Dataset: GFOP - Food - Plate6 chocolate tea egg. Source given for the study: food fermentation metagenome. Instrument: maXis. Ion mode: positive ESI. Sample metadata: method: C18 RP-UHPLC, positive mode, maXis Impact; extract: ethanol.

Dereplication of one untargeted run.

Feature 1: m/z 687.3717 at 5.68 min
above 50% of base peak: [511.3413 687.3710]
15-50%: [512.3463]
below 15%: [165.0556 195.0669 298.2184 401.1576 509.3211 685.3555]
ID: Ion C36H56NaO11+, likely [M+Na]+ of C36H56O11; structure open. (p = 0.98).
Peak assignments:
- 165.0556 C9H9O3+
- 401.1576 C20H26NaO7+
- 687.3710 precursor

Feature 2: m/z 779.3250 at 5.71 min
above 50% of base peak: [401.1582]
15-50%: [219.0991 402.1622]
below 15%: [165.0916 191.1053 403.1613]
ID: Not annotated.

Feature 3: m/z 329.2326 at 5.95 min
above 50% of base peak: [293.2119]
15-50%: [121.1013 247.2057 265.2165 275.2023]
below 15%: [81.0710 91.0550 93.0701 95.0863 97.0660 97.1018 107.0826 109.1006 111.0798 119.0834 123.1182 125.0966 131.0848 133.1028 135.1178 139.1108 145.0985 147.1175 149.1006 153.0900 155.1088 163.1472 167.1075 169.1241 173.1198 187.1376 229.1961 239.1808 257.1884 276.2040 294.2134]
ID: Composition C18H33O5+; not identified further. Class: Fatty Acyls. (p = 1.00).
Peak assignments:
- 91.0550 C7H7+
- 93.0701 C7H9+
- 95.0863 C7H11+
- 97.1018 C7H13+
- 109.1006 C8H13+
- 121.1013 C9H13+
- 125.0966 C8H13O+
- 131.0848 C10H11+ (C8H22O5 lost)
- 135.1178 C10H15+ (C8H18O5 lost)
- 147.1175 C11H15+ (C7H18O5 lost)
- 167.1075 C10H15O2+ (C8H18O3 lost)
- 229.1961 C17H25+ (CH8O5 lost)
- 247.2057 C17H27O+ (CH6O4 lost)
- 265.2165 C17H29O2+ (CH2O2 + H2O lost)
- 293.2119 C18H29O3+ (2 H2O lost)

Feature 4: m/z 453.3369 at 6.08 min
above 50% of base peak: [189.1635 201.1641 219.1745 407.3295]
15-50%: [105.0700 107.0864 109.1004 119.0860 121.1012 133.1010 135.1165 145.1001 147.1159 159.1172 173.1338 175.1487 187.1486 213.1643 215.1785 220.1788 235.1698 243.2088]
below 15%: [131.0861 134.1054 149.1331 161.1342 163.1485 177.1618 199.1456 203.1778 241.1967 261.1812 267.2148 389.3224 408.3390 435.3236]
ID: Composition C30H45O3+; not identified further. Class: Prenol lipids. (p = 1.00).
Peak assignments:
- 105.0700 C8H9+
- 107.0864 C8H11+
- 109.1004 C8H13+
- 119.0860 C9H11+
- 121.1012 C9H13+
- 131.0861 C10H11+
- 133.1010 C10H13+
- 135.1165 C10H15+
- 149.1331 C11H17+
- 159.1172 C12H15+
- 163.1485 C12H19+
- 175.1487 C13H19+
- 187.1486 C14H19+
- 189.1635 C14H21+
- 201.1641 C15H21+
- 213.1643 C16H21+
- 219.1745 C15H23O+
- 235.1698 C15H23O2+
- 408.3390 C29H44O+•

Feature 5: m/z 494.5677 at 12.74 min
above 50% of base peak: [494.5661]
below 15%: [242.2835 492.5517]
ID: Composition C34H72N+; not identified further. Class: Organonitrogen compounds. (p = 0.97).
Peak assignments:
- 242.2835 C16H36N+
- 494.5661 precursor
